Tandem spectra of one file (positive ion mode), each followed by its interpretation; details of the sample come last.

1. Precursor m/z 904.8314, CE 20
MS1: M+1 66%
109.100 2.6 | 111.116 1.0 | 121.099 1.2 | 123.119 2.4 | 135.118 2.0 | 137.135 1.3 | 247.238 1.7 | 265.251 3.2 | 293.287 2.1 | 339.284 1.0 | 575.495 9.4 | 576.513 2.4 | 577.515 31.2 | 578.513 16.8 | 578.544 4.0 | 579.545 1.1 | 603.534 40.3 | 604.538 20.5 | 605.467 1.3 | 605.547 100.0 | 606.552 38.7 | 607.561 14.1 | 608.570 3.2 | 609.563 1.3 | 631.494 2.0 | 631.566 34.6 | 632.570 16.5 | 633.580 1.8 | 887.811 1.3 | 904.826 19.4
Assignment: Level 3: TG 54:2 | C57H106O6 | [M+NH4]+. Only the total of carbons and double bonds is known. It comes off at 583 s.

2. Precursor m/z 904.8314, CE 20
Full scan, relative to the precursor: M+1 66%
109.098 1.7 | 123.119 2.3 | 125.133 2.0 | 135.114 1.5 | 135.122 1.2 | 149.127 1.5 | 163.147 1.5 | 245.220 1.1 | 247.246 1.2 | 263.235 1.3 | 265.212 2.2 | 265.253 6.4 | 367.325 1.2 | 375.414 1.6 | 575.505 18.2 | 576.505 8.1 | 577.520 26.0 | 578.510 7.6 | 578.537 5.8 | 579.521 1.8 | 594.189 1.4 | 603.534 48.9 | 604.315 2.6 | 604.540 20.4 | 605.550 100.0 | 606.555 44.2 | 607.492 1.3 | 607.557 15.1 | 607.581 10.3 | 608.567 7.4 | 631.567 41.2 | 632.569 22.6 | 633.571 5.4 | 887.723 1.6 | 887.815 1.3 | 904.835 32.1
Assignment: Peaks explained: 631.567 C41H75O4+, 605.550 C39H73O4+, 603.534 C39H71O4+, 578.510 C36H68NO4+, 577.520 C37H69O4+, 575.505 C37H67O4+. triacylglycerol; TG 54:2; C57H106O6; [M+NH4]+. It comes off at 584 s.

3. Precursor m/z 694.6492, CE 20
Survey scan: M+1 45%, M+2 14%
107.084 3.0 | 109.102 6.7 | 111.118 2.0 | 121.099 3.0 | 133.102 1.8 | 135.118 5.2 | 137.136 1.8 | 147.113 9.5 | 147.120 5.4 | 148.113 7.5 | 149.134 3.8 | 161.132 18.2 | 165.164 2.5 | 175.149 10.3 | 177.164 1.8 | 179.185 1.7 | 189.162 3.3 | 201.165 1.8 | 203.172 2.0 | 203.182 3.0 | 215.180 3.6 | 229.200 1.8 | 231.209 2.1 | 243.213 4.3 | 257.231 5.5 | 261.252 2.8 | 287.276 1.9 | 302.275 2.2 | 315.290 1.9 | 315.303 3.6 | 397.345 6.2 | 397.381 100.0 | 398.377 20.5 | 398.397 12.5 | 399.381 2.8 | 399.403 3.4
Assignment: Fragment formulas: 398.397 C25H52NO2+, 398.377 C28H48N+, 397.381 C29H49+, 175.149 C13H19+, 161.132 C12H17+, 109.102 C8H13+. The ion is C47H84NO2+. Confidence 1.00. It comes off at 584 s.

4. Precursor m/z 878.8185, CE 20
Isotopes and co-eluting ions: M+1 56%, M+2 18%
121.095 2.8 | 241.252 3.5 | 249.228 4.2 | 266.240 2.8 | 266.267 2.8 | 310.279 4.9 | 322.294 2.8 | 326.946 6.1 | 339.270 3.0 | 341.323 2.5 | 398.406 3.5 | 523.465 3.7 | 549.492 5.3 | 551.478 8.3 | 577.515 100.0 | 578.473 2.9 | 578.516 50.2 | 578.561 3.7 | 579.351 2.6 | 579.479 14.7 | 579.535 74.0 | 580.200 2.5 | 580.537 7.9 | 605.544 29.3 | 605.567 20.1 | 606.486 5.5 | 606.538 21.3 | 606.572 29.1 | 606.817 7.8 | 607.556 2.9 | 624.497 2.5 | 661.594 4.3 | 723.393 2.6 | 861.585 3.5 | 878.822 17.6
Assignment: The ion is C55H108NO6+. Confidence 0.96. It comes off at 584 s.

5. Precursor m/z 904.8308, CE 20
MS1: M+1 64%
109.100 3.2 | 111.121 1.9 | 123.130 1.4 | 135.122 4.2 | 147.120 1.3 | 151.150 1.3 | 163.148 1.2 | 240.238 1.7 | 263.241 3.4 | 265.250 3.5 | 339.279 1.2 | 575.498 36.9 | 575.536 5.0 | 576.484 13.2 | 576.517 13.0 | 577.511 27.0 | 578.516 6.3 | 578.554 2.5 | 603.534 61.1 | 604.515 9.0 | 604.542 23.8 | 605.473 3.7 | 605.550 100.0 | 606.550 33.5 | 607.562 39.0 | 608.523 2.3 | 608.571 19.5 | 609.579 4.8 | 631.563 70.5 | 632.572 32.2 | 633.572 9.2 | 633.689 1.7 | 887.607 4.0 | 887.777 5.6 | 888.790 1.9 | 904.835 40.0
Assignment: [M+NH4]+ of TG 54:2, C57H106O6 (rule-based lipid annotation). It comes off at 585 s.

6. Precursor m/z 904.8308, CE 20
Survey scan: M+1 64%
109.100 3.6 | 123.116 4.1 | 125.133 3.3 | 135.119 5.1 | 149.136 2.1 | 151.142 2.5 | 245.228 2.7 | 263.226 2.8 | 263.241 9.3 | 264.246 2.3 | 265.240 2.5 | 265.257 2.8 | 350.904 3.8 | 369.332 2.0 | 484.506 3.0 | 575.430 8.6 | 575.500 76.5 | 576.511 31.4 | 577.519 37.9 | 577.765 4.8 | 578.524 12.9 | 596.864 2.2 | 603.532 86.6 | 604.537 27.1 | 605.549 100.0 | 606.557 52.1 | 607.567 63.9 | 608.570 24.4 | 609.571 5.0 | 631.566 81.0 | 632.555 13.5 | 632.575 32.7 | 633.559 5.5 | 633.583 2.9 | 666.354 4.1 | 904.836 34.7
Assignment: Assigned ions: 631.566 C41H75O4+, 605.549 C39H73O4+, 603.532 C39H71O4+. [M+NH4]+ of TG 54:2, C57H106O6 (rule-based lipid annotation). Only the total of carbons and double bonds is known. It comes off at 585 s.

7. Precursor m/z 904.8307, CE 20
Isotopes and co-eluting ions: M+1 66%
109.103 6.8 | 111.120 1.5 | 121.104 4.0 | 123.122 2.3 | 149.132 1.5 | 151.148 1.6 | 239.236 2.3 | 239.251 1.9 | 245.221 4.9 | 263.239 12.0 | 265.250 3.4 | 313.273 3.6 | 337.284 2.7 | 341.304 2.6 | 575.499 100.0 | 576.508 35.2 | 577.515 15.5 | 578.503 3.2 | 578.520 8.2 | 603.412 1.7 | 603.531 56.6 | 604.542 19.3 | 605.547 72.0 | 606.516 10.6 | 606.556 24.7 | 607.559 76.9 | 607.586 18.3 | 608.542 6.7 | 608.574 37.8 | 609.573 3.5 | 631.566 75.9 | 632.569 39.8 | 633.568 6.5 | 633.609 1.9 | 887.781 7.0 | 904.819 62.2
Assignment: Level 3: TG 54:2 | C57H106O6 | [M+NH4]+. Only the total of carbons and double bonds is known. It comes off at 586 s.

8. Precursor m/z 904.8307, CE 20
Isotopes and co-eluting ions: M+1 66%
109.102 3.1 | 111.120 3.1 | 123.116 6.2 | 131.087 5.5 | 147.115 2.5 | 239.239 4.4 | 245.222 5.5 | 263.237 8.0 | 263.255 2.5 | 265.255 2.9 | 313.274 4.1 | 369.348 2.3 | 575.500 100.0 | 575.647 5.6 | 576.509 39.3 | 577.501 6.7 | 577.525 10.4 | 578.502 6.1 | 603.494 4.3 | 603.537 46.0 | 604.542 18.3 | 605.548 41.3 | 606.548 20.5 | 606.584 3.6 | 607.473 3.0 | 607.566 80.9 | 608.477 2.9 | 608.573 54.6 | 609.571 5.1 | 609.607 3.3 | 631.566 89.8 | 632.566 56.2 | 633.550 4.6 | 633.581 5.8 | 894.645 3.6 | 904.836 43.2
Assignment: Fragment formulas: 631.566 C41H75O4+, 575.500 C37H67O4+. The ion is C57H110NO6+. Class: Glycerolipids. Confidence 1.00. It comes off at 587 s.

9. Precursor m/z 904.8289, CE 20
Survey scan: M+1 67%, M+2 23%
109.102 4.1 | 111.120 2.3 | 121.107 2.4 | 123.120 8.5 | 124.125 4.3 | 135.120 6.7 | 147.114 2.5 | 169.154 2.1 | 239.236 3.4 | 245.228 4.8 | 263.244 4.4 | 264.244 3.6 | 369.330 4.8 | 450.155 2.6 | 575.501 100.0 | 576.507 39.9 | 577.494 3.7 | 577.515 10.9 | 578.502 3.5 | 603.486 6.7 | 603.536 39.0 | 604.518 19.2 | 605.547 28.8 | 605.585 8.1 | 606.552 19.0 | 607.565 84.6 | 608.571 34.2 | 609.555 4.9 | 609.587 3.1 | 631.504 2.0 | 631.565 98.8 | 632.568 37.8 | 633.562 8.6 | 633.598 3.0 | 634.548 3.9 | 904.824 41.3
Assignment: Fragment formulas: 631.565 C41H75O4+, 607.565 C39H75O4+, 605.547 C39H73O4+, 603.536 C39H71O4+, 577.515 C37H69O4+, 575.501 C37H67O4+. [M+NH4]+ of TG 54:2, C57H106O6 (rule-based lipid annotation). Only the total of carbons and double bonds is known. It comes off at 587 s.

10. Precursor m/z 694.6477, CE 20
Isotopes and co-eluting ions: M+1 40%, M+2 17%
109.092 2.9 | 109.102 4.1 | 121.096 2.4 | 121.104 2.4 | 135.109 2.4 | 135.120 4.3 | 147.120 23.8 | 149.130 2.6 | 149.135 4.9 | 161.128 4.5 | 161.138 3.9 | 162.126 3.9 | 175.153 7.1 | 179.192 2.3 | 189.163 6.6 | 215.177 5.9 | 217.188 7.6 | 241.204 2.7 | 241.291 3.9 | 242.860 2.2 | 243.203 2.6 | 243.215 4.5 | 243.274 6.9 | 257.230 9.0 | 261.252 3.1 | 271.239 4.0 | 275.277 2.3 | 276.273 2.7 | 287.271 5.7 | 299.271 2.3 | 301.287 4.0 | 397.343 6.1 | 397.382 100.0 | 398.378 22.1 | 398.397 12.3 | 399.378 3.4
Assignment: Main product ions: 398.397 C25H52NO2+, 398.378 C28H48N+, 397.382 C29H49+, 189.163 C14H21+. The ion is C47H84NO2+. Confidence 0.97. It comes off at 588 s.

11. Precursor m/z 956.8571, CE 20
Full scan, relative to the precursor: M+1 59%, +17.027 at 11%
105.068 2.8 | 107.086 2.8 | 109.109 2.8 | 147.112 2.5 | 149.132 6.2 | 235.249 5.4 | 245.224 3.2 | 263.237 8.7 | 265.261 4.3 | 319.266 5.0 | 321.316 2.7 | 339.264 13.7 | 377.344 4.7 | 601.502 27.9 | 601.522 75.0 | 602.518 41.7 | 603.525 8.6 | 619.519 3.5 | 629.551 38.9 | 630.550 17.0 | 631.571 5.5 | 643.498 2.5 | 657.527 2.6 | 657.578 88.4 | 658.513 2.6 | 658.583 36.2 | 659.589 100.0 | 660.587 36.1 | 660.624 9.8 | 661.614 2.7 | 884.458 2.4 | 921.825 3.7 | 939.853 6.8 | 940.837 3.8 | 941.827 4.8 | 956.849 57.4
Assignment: Assigned ions: 657.578 C43H77O4+, 629.551 C41H73O4+, 602.518 C38H68NO4+, 601.522 C39H69O4+. Level 4: C61H114NO6+. It comes off at 588 s.

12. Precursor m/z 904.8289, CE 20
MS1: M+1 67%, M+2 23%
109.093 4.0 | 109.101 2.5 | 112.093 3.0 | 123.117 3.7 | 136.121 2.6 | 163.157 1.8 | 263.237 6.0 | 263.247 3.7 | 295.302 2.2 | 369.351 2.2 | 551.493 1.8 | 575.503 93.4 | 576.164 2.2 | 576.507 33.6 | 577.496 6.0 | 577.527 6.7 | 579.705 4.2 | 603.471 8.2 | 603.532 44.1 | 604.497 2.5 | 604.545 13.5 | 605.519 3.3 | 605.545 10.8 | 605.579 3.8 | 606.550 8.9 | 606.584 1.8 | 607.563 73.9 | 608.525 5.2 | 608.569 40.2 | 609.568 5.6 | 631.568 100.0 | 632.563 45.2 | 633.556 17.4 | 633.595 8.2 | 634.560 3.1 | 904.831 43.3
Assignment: The ion is C57H110NO6+. Class: Glycerolipids. Confidence 1.00. It comes off at 588 s.

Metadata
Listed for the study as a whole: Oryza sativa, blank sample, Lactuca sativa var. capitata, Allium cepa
Instrument: Waters Xevo G2 Q-Tof
Run details: organism: Triticum aestivum; cultivar: Norin 61; tissue: Endosperm
Data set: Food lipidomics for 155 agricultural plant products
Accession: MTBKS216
